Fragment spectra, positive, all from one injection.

dict(spectrumId="S1", parentMz=296.1353, charge="1+", ms2=[(94.0378,437,"C4H4N3+"),(108.0480,851),(120.0411,2668),(121.0509,2479,"C5H5N4+"),(122.0556,1576),(123.0645,1217),(149.0724,739),(164.0946,8154),(165.0947,690),(296.1351,10000,"C12H18N5O4+ precursor")])
-> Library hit: N6,N6-Dimethyladenosine; C12H17N5O4; [M+H]+; CN(C)c1ncnc2c1ncn2C1OC(CO)C(O)C1O. RT = 280 s

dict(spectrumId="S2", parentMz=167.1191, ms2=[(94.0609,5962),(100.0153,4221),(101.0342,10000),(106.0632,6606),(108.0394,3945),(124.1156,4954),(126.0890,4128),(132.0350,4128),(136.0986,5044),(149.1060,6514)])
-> Unknown. RT = 318 s

dict(spectrumId="S3", parentMz=261.1234, charge="1+", ms2=[(91.0507,1017,"C2H7N2O2+"),(98.0564,1324),(107.0481,10000,"C7H7O+ hydroxybenzyl"),(108.0550,898),(119.0488,580,"C8H7O+"),(136.0756,1573,"C8H10NO+ tyrosine immonium"),(261.1226,1969,"C14H17N2O3+ precursor")])
-> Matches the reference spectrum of cyclo(tyrosyl-prolyl). Formula C14H16N2O3, ion [M+H]+, structure O=C1C(Cc2ccc(O)cc2)N=C(O)C2CCCN12. RT = 341 s

dict(spectrumId="S4", parentMz=138.0547, charge="1+", ms2=[(96.0424,8252,"C5H6NO+"),(120.0433,10000,"C7H6NO+"),(120.8842,437),(121.0546,2021)])
-> Composition C7H8NO2+; not identified further. RT = 361 s

dict(spectrumId="S5", parentMz=300.1317, charge="1+", ms2=[(121.0588,321,"C3H9N2O3+"),(130.0654,281,"C9H8N+"),(255.1133,6606,"C15H15N2O2+"),(256.1145,1647),(257.1189,373),(270.0747,352),(282.1204,425,"C16H16N3O2+"),(283.1077,4141,"C16H15N2O3+"),(284.1097,1049),(300.1308,10000,"C16H18N3O3+ precursor")])
-> C16H18N3O3+; most likely C16H17N3O3 as [M+H]+. No structure assigned. RT = 373 s

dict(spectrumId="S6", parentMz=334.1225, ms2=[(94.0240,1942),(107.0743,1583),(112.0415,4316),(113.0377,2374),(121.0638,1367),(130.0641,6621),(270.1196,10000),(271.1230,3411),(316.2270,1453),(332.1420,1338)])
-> Unassigned. RT = 375 s

dict(spectrumId="S7", parentMz=631.2494, charge="1+", ms2=[(125.0712,430,"C6H9N2O+"),(253.0935,692),(271.1492,503),(280.1051,554),(298.1155,8916),(299.1189,1632),(316.1292,10000),(317.1334,1143),(318.1253,546),(366.1520,430)])
-> Composition C32H35N6O8+; not identified further. RT = 400 s

dict(spectrumId="S8", parentMz=521.2382, charge="1+", ms2=[(103.0525,520,"C8H7+"),(120.0788,10000,"C8H10N+"),(121.0825,875),(259.1111,463,"C19H15O+"),(261.1241,9639),(262.1258,1952)])
-> Composition C28H33N4O6+; not identified further. RT = 405 s

dict(spectrumId="S9", parentMz=300.1338, charge="1+", ms2=[(103.0501,822,"C3H7N2O2+"),(120.0765,594,"C3H10N3O2+"),(130.0632,5913,"C9H8N+"),(131.0688,662),(132.0458,1371),(146.0615,461),(157.0752,782,"C10H9N2+"),(282.1231,10000,"C16H16N3O2+"),(283.1219,2389),(300.1345,4534,"C16H18N3O3+ precursor")])
-> C16H18N3O3+; most likely C16H17N3O3 as [M+H]+. No structure assigned. RT = 445 s.
Chance of each structure for C16H17N3O3 [M+H]+: O=C1C2CC3(O)c4ccccc4NC3N2C(=O)C2CCCN12 (0.22); O=C1NC(CC23OC2Nc2ccccc23)C(=O)N2CCCC12 (in silico) (0.06); CC12CCC(=O)N1C(Cc1c[nH]c3ccccc13)C(=O)N2O (0.04); other (0.68)

dict(spectrumId="S10", parentMz=284.1398, charge="1+", ms2=[(103.0521,1555,"C8H7+"),(130.0637,10000,"C9H8N+ indolylmethyl (quinolinium)"),(131.0672,1086),(132.0784,413),(284.1393,671,"C16H18N3O2+ precursor")])
-> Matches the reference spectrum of cyclo(L-Trp-L-Pro). Formula C16H17N3O2, ion [M+H]+, structure c1cccc2c(CC3NC(=O)C4CCCN4C3=O)c[nH]c12. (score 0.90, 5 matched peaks). RT = 518 s

dict(spectrumId="S11", parentMz=567.2697, charge="1+", ms2=[(130.0642,6519,"C9H8N+"),(131.0665,627),(284.1387,10000,"C16H18N3O2+"),(285.1408,1561)])
-> Composition C32H35N6O4+; not identified further. RT = 519 s

dict(spectrumId="S12", parentMz=652.4106, charge="1+", ms2=[(133.0858,747,"C6H13O3+"),(397.2464,493),(441.2572,481),(591.3578,485,"C26H55O14+"),(635.3841,10000,"C28H59O15+"),(636.3816,3862,"C27H58NO15+"),(637.3818,1179),(652.4082,9102,"C28H62NO15+ precursor")])
-> Composition C28H62NO15+; not identified further. Class: Organooxygen compounds. RT = 530 s

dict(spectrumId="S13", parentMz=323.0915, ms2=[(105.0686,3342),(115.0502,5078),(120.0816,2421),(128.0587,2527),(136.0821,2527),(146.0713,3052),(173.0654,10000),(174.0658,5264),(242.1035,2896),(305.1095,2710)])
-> No annotation. RT = 555 s

dict(spectrumId="S14", parentMz=284.1379, charge="1+", ms2=[(103.0506,1753,"C3H7N2O2+"),(115.0569,499),(130.0637,10000,"C9H8N+"),(131.0658,1379),(132.0809,475,"C9H10N+"),(284.1361,1097,"C16H18N3O2+ precursor")])
-> cyclo(L-Trp-L-Pro), O=C1NC(Cc2c[nH]c3ccccc23)C(=O)N2CCCC12 or a close isomer (C16H17N3O2, [M+H]+). Class: Carboxylic acids and derivatives. RT = 557 s.
Chance of each structure for C16H17N3O2 [M+H]+: cyclo(L-Trp-L-Pro), O=C1NC(Cc2c[nH]c3ccccc23)C(=O)N2CCCC12 (0.95); other (0.05)

dict(spectrumId="S15", parentMz=280.1895, charge="1+", ms2=[(94.0605,1362),(103.0512,750),(106.0624,589),(115.0487,439),(122.0580,2952,"C7H8NO+"),(136.0754,424,"C8H10NO+"),(262.1788,3259,"C16H24NO2+"),(263.0561,401),(263.1778,408),(280.1893,10000,"C16H26NO3+ precursor")])
-> C16H26NO3+; most likely C16H25NO3 as [M+H]+. No structure assigned. RT = 578 s

dict(spectrumId="S16", parentMz=393.1065, charge="1+", ms2=[(304.0903,675),(319.1050,1581,"C19H15N2O3+"),(331.1067,1395,"C20H15N2O3+"),(332.0965,692),(347.1017,4021,"C20H15N2O4+"),(348.1021,911),(349.1195,963,"C20H17N2O4+"),(375.0959,10000,"C21H15N2O5+"),(376.0982,2725),(393.1067,2163,"C21H17N2O6+ precursor")])
-> Composition C21H17N2O6+; not identified further. RT = 602 s

dict(spectrumId="S17", parentMz=311.1748, charge="1+", ms2=[(105.0692,54,"C8H9+"),(115.0508,66,"C4H7N2O2+"),(130.0643,107,"C9H8N+"),(182.0836,276),(265.1658,206,"C18H21N2+"),(293.1628,1090,"C19H21N2O+"),(294.1611,270),(311.1740,10000,"C19H23N2O2+ precursor")])
-> C19H23N2O2+; most likely C19H22N2O2 as [M+H]+. No structure assigned. RT = 625 s.
Chance of each structure for C19H22N2O2 [M+H]+: O=C(O)CCCCCCCc1nccc2c1[nH]c1ccccc12 (in silico) (0.17); 9-cyclopenta[f]indazol-3-ylnonanoic acid, O=C(O)CCCCCCCCC1=NN=c2cc3c(cc21)=CC=C3 (0.12); other (0.71)

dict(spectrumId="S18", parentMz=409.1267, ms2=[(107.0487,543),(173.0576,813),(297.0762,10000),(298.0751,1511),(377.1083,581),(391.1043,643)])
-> Not annotated. RT = 761 s

dict(spectrumId="S19", parentMz=817.5832, charge="1+", ms2=[(355.2617,10000,"C24H35O2+"),(356.2694,6841),(373.2719,8555,"C24H37O3+"),(374.2742,5264),(375.2700,1272),(391.2775,2490),(392.2798,2002),(398.1352,2078),(420.1182,6641),(421.1150,5308)])
-> Composition C48H81O10+; not identified further. RT = 813 s.
Chance of each structure for C24H40O5 [2M+H]+: cholic acid, CC(CCC(=O)O)C1CCC2C3C(O)CC4CC(O)CCC4(C)C3CC(O)C12C (0.30); 1,3,12-Trihydroxycholan-24-oic acid, CC(CCC(=O)O)C1CCC2C3CCC4CC(O)CC(O)C4(C)C3CC(O)C12C (0.07); avicholic acid, CC(CCC(=O)O)C1C(O)CC2C3C(O)CC4CC(O)CCC4(C)C3CCC21C (0.07); Cygnocholic acid, CC(CCC(=O)O)C1CC(O)C2C3C(O)CC4CC(O)CCC4(C)C3CCC12C (0.06); 6a,12a-Dihydroxylithocholic acid, CC(CCC(=O)O)C1CCC2C3CC(O)C4CC(O)CCC4(C)C3CC(O)C12C (0.05); other (0.45)

dict(spectrumId="S20", parentMz=367.1187, charge="1+", ms2=[(103.0512,752),(173.0589,753,"C11H9O2+"),(263.1007,915),(279.0994,1411,"C18H15O3+"),(289.0829,1646,"C19H13O3+"),(303.1014,844,"C20H15O3+"),(307.0955,10000,"C19H15O4+"),(308.0966,2173),(331.0957,1146,"C21H15O4+"),(349.1067,1824,"C21H17O5+")])
-> C21H19O6+; most likely C21H18O6 as [M+H]+. No structure assigned. RT = 820 s.
Chance of each structure for C21H18O6 [M+H]+: COc1cccc2cc3c(c(O)c12)C(=O)C1=C(CC(O)(C(C)=O)CC1)C3=O (0.09); CC(=O)C1(O)CCc2c(O)c3c(c(O)c2C1)C(=O)c1cccc(C)c1C3=O (in silico) (0.08); COc1cccc2cc3c(cc12)C(=O)C1=C(CC(O)(C(C)=O)CC1O)C3=O (0.06); CC(=O)C1Cc2c(O)c3c(c(O)c2C(O)C1)C(=O)c1c(C)cccc1C3=O (0.05); other (0.72)

dict(spectrumId="S21", parentMz=408.3102, charge="1+", ms2=[(105.0694,967,"C8H9+"),(107.0850,529,"C8H11+"),(119.0846,619,"C9H11+"),(319.2409,1510,"C24H31+"),(320.2437,520),(337.2524,5356,"C24H33O+"),(338.2541,1300),(354.2783,10000,"C24H36NO+"),(355.2808,2849),(372.2881,1722,"C24H38NO2+")])
-> Composition C24H42NO4+; not identified further. RT = 864 s

dict(spectrumId="S22", parentMz=372.2890, charge="1+", ms2=[(105.0711,974,"C8H9+"),(107.0911,689),(119.0842,877,"C9H11+"),(299.2397,616),(319.2406,3042,"C24H31+"),(321.2509,537),(337.2559,6250),(338.2532,1814),(354.2746,10000,"C24H36NO+"),(355.2749,3315)])
-> Composition C24H38NO2+; not identified further. RT = 865 s.
Chance of each structure: CC(CCC(N)=O)C1CCC2C3C(O)CC4CC(O)CCC4(C)C3CC(O)C12C as [M+H-2H2O]+ (0.23); CC(CCC(N)=O)C1CCC2=C3CCC4CC(O)CCC4(C)C3CC(O)C21C as [M+H-H2O]+ (0.20); CC(CCC(N)=O)C1CCC2C3C(=O)CC4CC(O)CCC4(C)C3CCC12C as [M+H-H2O]+ (0.07); other (0.50)

dict(spectrumId="S23", parentMz=815.6160, charge="1+", ms2=[(337.2517,3391,"C24H33O+"),(338.2584,1667),(354.2773,5410,"C24H36NO+"),(355.2838,3291,"C21H39O4+"),(372.2892,2583,"C24H38NO2+"),(373.2939,1508,"C21H41O5+"),(390.3028,1254),(408.3094,10000,"C24H42NO4+"),(409.3132,6255,"C21H45O7+"),(815.6161,1189,"C48H83N2O8+ precursor")])
-> Composition C48H83N2O8+; not identified further. RT = 866 s

dict(spectrumId="S24", parentMz=390.3002, charge="1+", ms2=[(105.0677,1555,"C8H9+"),(121.0924,1210),(319.2432,2279,"C24H31+"),(337.2535,6680,"C24H33O+"),(338.2498,2023,"C23H32NO+"),(353.2423,3384),(354.2742,10000,"C24H36NO+"),(355.2754,3896),(371.2528,1281),(372.2741,1758)])
-> Composition C24H40NO3+; not identified further. RT = 868 s.
Chance of each structure: CC(CCC(N)=O)C1CCC2C3C(O)CC4CC(O)CCC4(C)C3CC(O)C12C as [M+H-H2O]+ (0.21); CC(CCC(N)=O)C1CCC2C3C(=O)CC4CC(O)CCC4(C)C3CCC12C as [M+H]+ (0.10); other (0.69)

dict(spectrumId="S25", parentMz=299.0534, charge="1+", ms2=[(115.0542,1360,"C9H7+"),(141.0697,828),(281.0442,10000,"C16H9O5+"),(282.0486,1520)])
-> Composition C16H11O6+; not identified further. RT = 887 s

dict(spectrumId="S26", parentMz=813.5549, charge="1+", ms2=[(317.2272,1050,"C24H29+"),(335.2375,3232,"C24H31O+"),(336.2432,1603),(353.2454,8076,"C24H33O2+"),(354.2490,5420),(371.2576,3516,"C24H35O3+"),(372.2585,2236),(389.2664,10000,"C24H37O4+"),(390.2709,5903),(391.2752,1158)])
-> Composition C48H77O10+; not identified further. Class: Steroids and steroid derivatives. RT = 901 s

dict(spectrumId="S27", parentMz=353.2470, charge="1+", ms2=[(143.0860,1310,"C11H11+"),(271.1681,4766,"C18H23O2+"),(272.1699,1283),(277.0868,1188),(285.1843,1399,"C19H25O2+"),(297.1797,2524),(317.2249,2939,"C24H29+"),(335.2353,5728,"C24H31O+"),(336.2445,1897),(353.2464,10000,"C24H33O2+ precursor")])
-> Composition C24H33O2+; not identified further. May be an in-source fragment of S26. RT = 902 s

dict(spectrumId="S28", parentMz=483.3304, charge="1+", ms2=[(105.0659,1014),(119.0828,498),(319.2374,800,"C24H31+"),(337.2486,2202,"C24H33O+"),(353.2439,764,"C24H33O2+"),(429.2961,10000,"C27H41O4+"),(430.3053,2805),(445.2878,474),(447.3071,4260,"C27H43O5+"),(448.3122,1254)])
-> C27H47O7+; most likely C27H46O7 as [M+H]+. No structure assigned. Class: Steroids and steroid derivatives. RT = 918 s.
Chance of each structure for C27H46O7 [M+H]+: CC(CCC(=O)OCC(O)CO)C1CCC2C3C(O)CC4CC(O)CCC4(C)C3CC(O)C12C (in silico) (0.09); CC(CCC(=O)OC(CO)CO)C1CCC2C3C(O)CC4CC(O)CCC4(C)C3CC(O)C12C (in silico) (0.03); other (0.88)

dict(spectrumId="S29", parentMz=500.3583, charge="1+", ms2=[(105.0662,608),(297.0760,6909),(298.0772,1083),(337.2536,1259),(429.2991,10000,"C27H41O4+"),(430.3011,2590),(431.3115,416),(447.3092,8643,"C27H43O5+"),(448.3119,2266),(465.3261,635)])
-> C27H50NO7+; most likely C27H46O7 as [M+NH4]+. No structure assigned. Class: Steroids and steroid derivatives. RT = 919 s.
Chance of each structure for C27H46O7 [M+NH4]+: CC(CCC(=O)OCC(O)CO)C1CCC2C3C(O)CC4CC(O)CCC4(C)C3CC(O)C12C (in silico) (0.13); CC(CCC(=O)OC(CO)CO)C1CCC2C3C(O)CC4CC(O)CCC4(C)C3CC(O)C12C (in silico) (0.07); other (0.80)

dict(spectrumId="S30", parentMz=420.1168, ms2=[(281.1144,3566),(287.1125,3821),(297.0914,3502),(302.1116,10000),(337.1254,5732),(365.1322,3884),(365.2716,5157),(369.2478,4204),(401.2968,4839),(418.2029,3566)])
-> No annotation. RT = 929 s

dict(spectrumId="S31", parentMz=456.3666, charge="1+", ms2=[(107.0814,690),(297.0811,1974),(367.2982,1422,"C26H39O+"),(368.2975,1001),(385.3123,10000,"C26H41O2+"),(386.3063,2395,"C25H40NO2+"),(387.3073,711),(396.0998,697),(403.3169,5688,"C26H43O3+"),(404.3191,945)])
-> Composition C26H50NO5+; not identified further. RT = 938 s

dict(spectrumId="S32", parentMz=439.1925, charge="1+", ms2=[(280.1442,10000,"C17H18N3O+"),(281.1447,1969),(308.1384,3315,"C18H18N3O2+"),(309.1404,606),(407.1031,832)])
-> C23H27N4O5+; most likely C23H26N4O5 as [M+H]+. No structure assigned. RT = 977 s

dict(spectrumId="S33", parentMz=473.1846, charge="1+", ms2=[(296.1183,456,"C20H14N3+"),(314.1253,10000,"C20H16N3O+"),(315.1345,1957),(342.1212,3120,"C21H16N3O2+")])
-> C26H25N4O5+; most likely C26H24N4O5 as [M+H]+. No structure assigned. RT = 982 s

dict(spectrumId="S34", parentMz=834.6098, charge="1+", ms2=[(355.2622,10000,"C24H35O2+"),(356.2655,7246),(357.2671,1160),(373.2729,4124,"C24H37O3+"),(374.2764,2976),(426.3199,6743,"C24H44NO5+"),(427.3232,4883),(817.5815,1748,"C48H81O10+"),(818.5819,5293,"C47H80NO10+"),(819.5855,1924)])
-> Composition C48H84NO10+; not identified further. Class: Steroids and steroid derivatives. RT = 987 s

dict(spectrumId="S35", parentMz=440.3492, charge="1+", ms2=[(98.0948,836,"C6H12N+"),(108.0841,150),(353.1089,260),(380.3311,3281,"C27H42N+"),(381.3332,896),(440.3475,10000,"C29H46NO2+ precursor")])
-> C29H46NO2+; most likely C29H45NO2 as [M+H]+. No structure assigned. RT = 999 s.
Chance of each structure for C29H45NO2 [M+H]+: CC(=O)OC1CCC2(C)C(=CCC3C2CCC2(C)C3CC3C2C(C)C2CCC(C)CN23)C1 (0.10); CC(=O)OC1CC2C3CC=C4CC=CCC4(C)C3CCC2(C)C1C(C)C1CCC(C)CN1 (in silico) (0.03); other (0.87)

dict(spectrumId="S36", parentMz=432.3100, charge="1+", ms2=[(109.1058,454),(304.1868,623,"C18H26NO3+"),(309.0613,497),(321.2579,2054,"C24H33+"),(322.2618,800),(332.2094,757),(339.2692,2727,"C24H35O+"),(413.3123,665),(414.2987,10000,"C26H40NO3+"),(415.2972,1246)])
-> Composition C26H42NO4+; not identified further. RT = 1009 s

dict(spectrumId="S37", parentMz=450.3223, charge="1+", ms2=[(107.0853,433,"C8H11+"),(321.2518,569),(339.2684,1257,"C24H35O+"),(414.2993,10000,"C26H40NO3+"),(415.3018,2216),(416.3112,478)])
-> Glycoursodeoxycholic acid, CC(CCC(=O)NCC(=O)O)C1CCC2C3C(O)CC4CC(O)CCC4(C)C3CCC12C or a close isomer (C26H43NO5, [M+H]+). Class: Steroids and steroid derivatives. RT = 1009 s

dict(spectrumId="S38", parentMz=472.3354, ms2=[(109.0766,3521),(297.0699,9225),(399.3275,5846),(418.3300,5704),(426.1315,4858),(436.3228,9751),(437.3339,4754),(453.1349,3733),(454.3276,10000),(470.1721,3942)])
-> Unassigned. RT = 1016 s

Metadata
Source: Bacteria (unidentified marine isolate)
Acquired on: micrOTOF-Q II
Extract: ethyl acetate
Method: C18 reverse phase, ESI positive, micrOTOF-Q II
Medium: A1 liquid medium
Insecticidal activity class: B
Material: bacterial culture extract
Project: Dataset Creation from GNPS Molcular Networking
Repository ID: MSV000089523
